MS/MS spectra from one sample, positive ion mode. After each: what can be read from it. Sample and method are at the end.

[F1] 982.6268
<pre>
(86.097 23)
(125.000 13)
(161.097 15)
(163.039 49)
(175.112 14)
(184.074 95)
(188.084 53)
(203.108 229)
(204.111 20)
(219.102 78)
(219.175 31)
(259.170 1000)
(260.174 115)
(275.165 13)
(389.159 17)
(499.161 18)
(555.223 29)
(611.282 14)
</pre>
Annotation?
Not annotated. Retention 5.3 min.

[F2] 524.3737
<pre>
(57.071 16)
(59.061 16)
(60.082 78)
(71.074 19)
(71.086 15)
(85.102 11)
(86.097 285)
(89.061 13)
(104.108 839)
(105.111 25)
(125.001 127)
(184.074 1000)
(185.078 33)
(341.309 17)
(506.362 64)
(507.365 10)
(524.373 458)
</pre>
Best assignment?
[M+H]+ of LPC 18:0, C26H54NO7P (rule-based lipid annotation). Retention 5.5 min.
Peaks: 524.373 C26H55NO7P+ (precursor); 506.362 C26H53NO6P+ (H2O lost); 125.001 C2H6O4P+; 104.108 C5H14NO+; 86.097 C5H12N+; 60.082 C3H10N+

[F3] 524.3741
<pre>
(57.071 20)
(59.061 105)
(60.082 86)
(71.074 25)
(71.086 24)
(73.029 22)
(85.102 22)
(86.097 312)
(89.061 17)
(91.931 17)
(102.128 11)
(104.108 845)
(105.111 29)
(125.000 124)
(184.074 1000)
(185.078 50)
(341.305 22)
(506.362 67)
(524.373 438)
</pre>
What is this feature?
LPC 18:0, C26H54NO7P, [M+H]+; lysophosphatidylcholine by its class-specific fragments. Retention 5.8 min.
Peaks: 524.373 C26H55NO7P+ (precursor); 506.362 C26H53NO6P+ (H2O lost); 125.000 C2H6O4P+; 104.108 C5H14NO+; 86.097 C5H12N+; 60.082 C3H10N+

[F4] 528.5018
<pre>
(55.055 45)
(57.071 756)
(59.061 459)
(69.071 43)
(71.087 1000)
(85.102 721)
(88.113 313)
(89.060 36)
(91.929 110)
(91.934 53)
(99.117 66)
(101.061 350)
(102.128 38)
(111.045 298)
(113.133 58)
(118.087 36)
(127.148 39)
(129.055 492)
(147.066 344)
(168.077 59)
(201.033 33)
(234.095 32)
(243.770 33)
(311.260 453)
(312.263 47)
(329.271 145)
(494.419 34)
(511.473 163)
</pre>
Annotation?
Ion formula C32H66NO4+; adduct and structure open. Class: Fatty Acyls. Retention 5.7 min.
Peaks: 511.473 C32H63O4+ (NH3 lost); 329.271 C19H37O4+; 147.066 C6H11O4+; 129.055 C6H9O3+; 113.133 C8H17+; 111.045 C6H7O2+; 101.061 C5H9O2+; 99.117 C7H15+; 85.102 C6H13+; 71.087 C5H11+; 69.071 C5H9+; 57.071 C4H9+; 55.055 C4H7+

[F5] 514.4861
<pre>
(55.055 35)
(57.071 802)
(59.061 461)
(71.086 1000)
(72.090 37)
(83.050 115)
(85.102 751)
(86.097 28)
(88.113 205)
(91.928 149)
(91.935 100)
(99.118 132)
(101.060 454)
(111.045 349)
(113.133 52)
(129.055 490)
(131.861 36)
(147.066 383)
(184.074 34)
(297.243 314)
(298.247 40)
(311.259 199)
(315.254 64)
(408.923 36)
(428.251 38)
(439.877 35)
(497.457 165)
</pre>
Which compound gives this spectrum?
Ion formula C31H64NO4+; adduct and structure open. Class: Fatty Acyls. Retention 5.7 min.
Peaks: 497.457 C31H61O4+ (NH3 lost); 315.254 C18H35O4+; 147.066 C6H11O4+; 129.055 C6H9O3+; 113.133 C8H17+; 111.045 C6H7O2+; 101.060 C5H9O2+; 99.118 C7H15+; 85.102 C6H13+; 83.050 C5H7O+; 71.086 C5H11+; 57.071 C4H9+

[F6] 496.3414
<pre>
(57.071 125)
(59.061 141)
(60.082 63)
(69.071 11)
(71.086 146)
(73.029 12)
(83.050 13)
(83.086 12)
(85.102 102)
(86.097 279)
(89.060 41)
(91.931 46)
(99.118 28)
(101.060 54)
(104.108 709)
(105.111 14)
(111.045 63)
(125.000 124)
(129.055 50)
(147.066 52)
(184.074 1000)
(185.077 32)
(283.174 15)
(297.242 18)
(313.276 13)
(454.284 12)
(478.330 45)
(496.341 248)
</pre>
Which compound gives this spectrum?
[M+H]+ of LPC 16:0, C24H50NO7P (rule-based lipid annotation). Retention 5.6 min.
Peaks: 496.341 C24H51NO7P+ (precursor); 478.330 C24H49NO6P+ (H2O lost); 147.066 C6H11O4+; 129.055 C6H9O3+; 125.000 C2H6O4P+; 111.045 C6H7O2+; 104.108 C5H14NO+; 101.060 C5H9O2+; 86.097 C5H12N+; 85.102 C6H13+; 71.086 C5H11+; 60.082 C3H10N+; 57.071 C4H9+

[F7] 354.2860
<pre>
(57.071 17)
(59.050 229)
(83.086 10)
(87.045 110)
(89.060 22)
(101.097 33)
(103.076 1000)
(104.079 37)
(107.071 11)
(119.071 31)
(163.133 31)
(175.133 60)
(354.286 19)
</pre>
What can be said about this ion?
C17H40NO6+; most likely C17H36O6 as [M+NH4]+. No structure assigned. Class: Organooxygen compounds. Retention 5.5 min.
Peaks: 354.286 C17H40NO6+ (precursor); 175.133 C9H19O3+; 103.076 C5H11O2+; 87.045 C4H7O2+; 59.050 C3H7O+
Possible structures for C17H36O6 [M+NH4]+ (probability): 42% CCCCOCCOCCOCOCCOCCOCCCC; 58% something else

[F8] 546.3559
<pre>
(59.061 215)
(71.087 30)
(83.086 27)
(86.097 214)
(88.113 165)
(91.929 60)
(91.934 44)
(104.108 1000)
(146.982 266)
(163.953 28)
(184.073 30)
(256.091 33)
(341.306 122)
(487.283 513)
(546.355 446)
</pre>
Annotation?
Lipid LPC 18:0 (C26H54NO7P, [M+Na]+), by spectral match. Class: lysophosphatidylcholine. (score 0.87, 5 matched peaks). Retention 5.4 min.
Peaks: 546.355 C26H54NNaO7P+ (precursor); 487.283 C23H45NaO7P+ (C3H9N lost); 341.306 C21H41O3+; 146.982 C2H5NaO4P+; 104.108 C5H14NO+; 86.097 C5H12N+

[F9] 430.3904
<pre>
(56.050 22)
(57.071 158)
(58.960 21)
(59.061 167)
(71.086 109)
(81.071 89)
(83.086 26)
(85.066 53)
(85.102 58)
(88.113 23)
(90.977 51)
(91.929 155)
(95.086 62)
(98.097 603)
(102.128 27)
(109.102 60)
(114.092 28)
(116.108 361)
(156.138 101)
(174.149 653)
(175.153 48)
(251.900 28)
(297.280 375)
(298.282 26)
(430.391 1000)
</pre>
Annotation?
C25H52NO4+; most likely C25H51NO4 as [M+H]+. No structure assigned. Class: Fatty Acyls. Retention 5.5 min.
Peaks: 430.391 C25H52NO4+ (precursor); 297.280 C19H37O2+; 174.149 C9H20NO2+; 156.138 C9H18NO+; 116.108 C6H14NO+; 114.092 C6H12NO+; 109.102 C8H13+; 102.128 C6H16N+; 98.097 C6H12N+; 95.086 C7H11+; 85.102 C6H13+; 85.066 C5H9O+; 83.086 C6H11+; 81.071 C6H9+; 71.086 C5H11+; 57.071 C4H9+
Possible structures for C25H51NO4 [M+H]+ (probability): 19% CCCCCCCCCCCCCCCC(=O)OC(C)CN(CC(C)O)CC(C)O (in silico); 81% something else

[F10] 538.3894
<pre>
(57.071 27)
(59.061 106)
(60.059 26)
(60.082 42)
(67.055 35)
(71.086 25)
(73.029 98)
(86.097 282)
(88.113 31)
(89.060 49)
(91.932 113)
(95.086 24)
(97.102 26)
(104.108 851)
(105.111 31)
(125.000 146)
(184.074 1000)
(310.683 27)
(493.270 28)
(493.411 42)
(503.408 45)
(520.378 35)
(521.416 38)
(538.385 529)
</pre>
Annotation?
LPC 19:0, C27H56NO7P, [M+H]+; lysophosphatidylcholine by its class-specific fragments. Retention 5.5 min.
Peaks: 538.385 C27H57NO7P+ (precursor); 125.000 C2H6O4P+; 104.108 C5H14NO+; 86.097 C5H12N+; 73.029 C3H5O2+; 60.082 C3H10N+

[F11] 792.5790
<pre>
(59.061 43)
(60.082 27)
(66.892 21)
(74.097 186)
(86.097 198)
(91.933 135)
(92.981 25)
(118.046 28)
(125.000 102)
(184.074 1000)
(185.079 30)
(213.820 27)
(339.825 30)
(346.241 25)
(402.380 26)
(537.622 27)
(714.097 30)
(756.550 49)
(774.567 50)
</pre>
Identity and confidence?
[M+H]+ of PC 34:1;O2, C42H82NO10P. Retention 5.4 min.
Peaks: 774.567 C42H81NO9P+ (H2O lost); 125.000 C2H6O4P+; 86.097 C5H12N+; 74.097 C4H12N+

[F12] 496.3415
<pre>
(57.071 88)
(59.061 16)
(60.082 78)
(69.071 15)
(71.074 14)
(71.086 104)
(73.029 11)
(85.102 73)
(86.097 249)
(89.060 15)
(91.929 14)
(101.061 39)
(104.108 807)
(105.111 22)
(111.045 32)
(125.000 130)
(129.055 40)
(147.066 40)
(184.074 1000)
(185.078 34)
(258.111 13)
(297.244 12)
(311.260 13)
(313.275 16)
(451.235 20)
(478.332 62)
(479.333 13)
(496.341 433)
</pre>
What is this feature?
LPC 16:0, C24H50NO7P, [M+H]+; lysophosphatidylcholine by its class-specific fragments. Retention 5.3 min.
Peaks: 496.341 C24H51NO7P+ (precursor); 478.332 C24H49NO6P+ (H2O lost); 147.066 C6H11O4+; 129.055 C6H9O3+; 125.000 C2H6O4P+; 104.108 C5H14NO+; 86.097 C5H12N+; 85.102 C6H13+; 71.086 C5H11+; 60.082 C3H10N+; 57.071 C4H9+

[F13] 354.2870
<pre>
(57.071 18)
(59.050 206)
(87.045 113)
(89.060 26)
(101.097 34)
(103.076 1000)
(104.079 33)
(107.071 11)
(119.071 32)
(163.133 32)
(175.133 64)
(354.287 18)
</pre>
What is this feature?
C17H40NO6+; most likely C17H36O6 as [M+NH4]+. No structure assigned. Class: Organooxygen compounds. Retention 5.4 min.
Peaks: 354.287 C17H40NO6+ (precursor); 175.133 C9H19O3+; 103.076 C5H11O2+; 87.045 C4H7O2+; 59.050 C3H7O+
Possible structures for C17H36O6 [M+NH4]+ (probability): 42% CCCCOCCOCCOCOCCOCCOCCCC; 58% something else

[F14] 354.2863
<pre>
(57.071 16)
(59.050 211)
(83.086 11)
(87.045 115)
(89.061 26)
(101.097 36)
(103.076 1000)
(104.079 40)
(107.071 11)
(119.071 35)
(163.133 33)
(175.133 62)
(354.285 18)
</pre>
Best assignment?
C17H40NO6+; most likely C17H36O6 as [M+NH4]+. No structure assigned. Class: Organooxygen compounds. Retention 5.7 min.
Peaks: 354.285 C17H40NO6+ (precursor); 175.133 C9H19O3+; 103.076 C5H11O2+; 87.045 C4H7O2+; 59.050 C3H7O+
Possible structures for C17H36O6 [M+NH4]+ (probability): 42% CCCCOCCOCCOCOCCOCCOCCCC; 58% something else

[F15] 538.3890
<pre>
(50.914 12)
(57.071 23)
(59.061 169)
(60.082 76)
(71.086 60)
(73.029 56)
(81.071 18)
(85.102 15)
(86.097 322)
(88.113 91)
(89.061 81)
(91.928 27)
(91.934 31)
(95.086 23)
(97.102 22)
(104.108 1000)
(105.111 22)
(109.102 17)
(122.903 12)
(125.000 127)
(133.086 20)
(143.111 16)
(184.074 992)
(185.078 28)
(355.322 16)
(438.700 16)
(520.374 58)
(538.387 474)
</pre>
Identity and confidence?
Level 3: LPC 19:0 | C27H56NO7P | [M+H]+. Retention 5.6 min.
Peaks: 538.387 C27H57NO7P+ (precursor); 125.000 C2H6O4P+; 104.108 C5H14NO+; 88.113 C5H14N+; 86.097 C5H12N+; 73.029 C3H5O2+; 71.086 C5H11+; 60.082 C3H10N+

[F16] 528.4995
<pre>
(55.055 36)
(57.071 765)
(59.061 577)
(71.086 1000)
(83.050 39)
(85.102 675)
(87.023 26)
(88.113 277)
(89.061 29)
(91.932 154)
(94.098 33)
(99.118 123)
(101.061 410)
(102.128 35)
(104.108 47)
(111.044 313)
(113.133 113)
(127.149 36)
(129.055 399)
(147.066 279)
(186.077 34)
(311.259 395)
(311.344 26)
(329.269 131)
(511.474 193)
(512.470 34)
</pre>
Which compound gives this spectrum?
Ion formula C32H66NO4+; adduct and structure open. Class: Fatty Acyls. Retention 5.4 min.
Peaks: 511.474 C32H63O4+ (NH3 lost); 329.269 C19H37O4+; 147.066 C6H11O4+; 129.055 C6H9O3+; 113.133 C8H17+; 111.044 C6H7O2+; 101.061 C5H9O2+; 99.118 C7H15+; 85.102 C6H13+; 71.086 C5H11+; 57.071 C4H9+

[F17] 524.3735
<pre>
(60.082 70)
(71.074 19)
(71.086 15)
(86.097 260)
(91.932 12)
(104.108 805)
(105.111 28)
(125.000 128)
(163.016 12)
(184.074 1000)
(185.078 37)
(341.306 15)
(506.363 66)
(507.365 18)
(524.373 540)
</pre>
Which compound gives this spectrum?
[M+H]+ of LPC 18:0, C26H54NO7P (rule-based lipid annotation). Retention 5.3 min.
Peaks: 524.373 C26H55NO7P+ (precursor); 506.363 C26H53NO6P+ (H2O lost); 125.000 C2H6O4P+; 104.108 C5H14NO+; 86.097 C5H12N+; 60.082 C3H10N+

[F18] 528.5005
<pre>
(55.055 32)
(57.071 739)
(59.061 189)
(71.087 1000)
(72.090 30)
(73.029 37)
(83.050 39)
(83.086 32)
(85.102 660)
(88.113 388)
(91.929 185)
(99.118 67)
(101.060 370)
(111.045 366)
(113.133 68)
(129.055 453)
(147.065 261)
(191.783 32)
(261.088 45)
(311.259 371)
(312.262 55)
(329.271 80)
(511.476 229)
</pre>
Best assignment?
Ion formula C32H66NO4+; adduct and structure open. Class: Fatty Acyls. Retention 5.5 min.
Peaks: 511.476 C32H63O4+ (NH3 lost); 329.271 C19H37O4+; 147.065 C6H11O4+; 129.055 C6H9O3+; 113.133 C8H17+; 111.045 C6H7O2+; 101.060 C5H9O2+; 99.118 C7H15+; 85.102 C6H13+; 71.087 C5H11+; 57.071 C4H9+

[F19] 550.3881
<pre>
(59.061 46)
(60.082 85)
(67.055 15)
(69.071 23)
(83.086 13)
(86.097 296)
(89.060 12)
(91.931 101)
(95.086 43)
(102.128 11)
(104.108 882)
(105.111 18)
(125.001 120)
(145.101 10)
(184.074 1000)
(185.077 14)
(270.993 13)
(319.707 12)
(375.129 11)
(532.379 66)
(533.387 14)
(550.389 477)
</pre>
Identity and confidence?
lysophosphatidylcholine; LPC 20:1; C28H56NO7P; [M+H]+. Retention 5.3 min.
Peaks: 550.389 C28H57NO7P+ (precursor); 532.379 C28H55NO6P+ (H2O lost); 125.001 C2H6O4P+; 104.108 C5H14NO+; 95.086 C7H11+; 86.097 C5H12N+; 60.082 C3H10N+

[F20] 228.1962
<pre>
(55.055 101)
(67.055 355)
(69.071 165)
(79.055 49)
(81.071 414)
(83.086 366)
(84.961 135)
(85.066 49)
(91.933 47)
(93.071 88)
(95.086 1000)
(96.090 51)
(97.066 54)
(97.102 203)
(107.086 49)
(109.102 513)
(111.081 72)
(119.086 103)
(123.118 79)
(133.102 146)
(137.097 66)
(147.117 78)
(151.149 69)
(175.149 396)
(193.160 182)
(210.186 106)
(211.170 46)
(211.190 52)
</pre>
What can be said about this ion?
Ion formula C13H26NO2+; adduct and structure open. Class: Fatty Acyls. Retention 5.6 min.
Peaks: 211.170 C13H23O2+ (NH3 lost); 210.186 C13H24NO+ (H2O lost); 193.160 C13H21O+ (H2O + NH3 lost); 175.149 C13H19+ (2 H2O + NH3 lost); 151.149 C11H19+ (C2H7NO2 lost); 147.117 C11H15+ (C2H11NO2 lost); 133.102 C10H13+ (C3H13NO2 lost); 123.118 C9H15+; 119.086 C9H11+; 111.081 C7H11O+; 109.102 C8H13+; 107.086 C8H11+; 97.102 C7H13+; 97.066 C6H9O+; 95.086 C7H11+; 93.071 C7H9+; 85.066 C5H9O+; 83.086 C6H11+; 81.071 C6H9+; 79.055 C6H7+; 69.071 C5H9+; 67.055 C5H7+; 55.055 C4H7+

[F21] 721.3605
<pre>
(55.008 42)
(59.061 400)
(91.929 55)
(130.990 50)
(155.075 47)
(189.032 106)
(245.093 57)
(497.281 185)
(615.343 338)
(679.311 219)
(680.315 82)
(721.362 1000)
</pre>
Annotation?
Unknown. Retention 5.4 min.

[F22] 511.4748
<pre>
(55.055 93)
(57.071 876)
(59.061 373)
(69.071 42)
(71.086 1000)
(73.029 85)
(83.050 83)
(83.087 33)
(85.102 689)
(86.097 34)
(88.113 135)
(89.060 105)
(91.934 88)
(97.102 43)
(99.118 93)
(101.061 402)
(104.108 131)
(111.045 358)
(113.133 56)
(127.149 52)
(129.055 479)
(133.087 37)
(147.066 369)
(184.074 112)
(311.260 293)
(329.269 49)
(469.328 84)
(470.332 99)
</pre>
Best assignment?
Ion formula C32H63O4+; adduct and structure open. Class: Fatty Acyls. Retention 5.3 min.
Peaks: 329.269 C19H37O4+; 311.260 C19H35O3+; 147.066 C6H11O4+; 129.055 C6H9O3+; 127.149 C9H19+; 113.133 C8H17+; 111.045 C6H7O2+; 101.061 C5H9O2+; 99.118 C7H15+; 97.102 C7H13+; 85.102 C6H13+; 83.050 C5H7O+; 73.029 C3H5O2+; 71.086 C5H11+; 69.071 C5H9+; 57.071 C4H9+; 55.055 C4H7+

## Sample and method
Sample origin: Homo sapiens
MS platform: Q-Exactive
Preparation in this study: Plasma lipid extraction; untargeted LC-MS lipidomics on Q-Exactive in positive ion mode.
Clinical group: normal control
Method: positive mode LC-MS, Q-Exactive
Material: plasma
Title: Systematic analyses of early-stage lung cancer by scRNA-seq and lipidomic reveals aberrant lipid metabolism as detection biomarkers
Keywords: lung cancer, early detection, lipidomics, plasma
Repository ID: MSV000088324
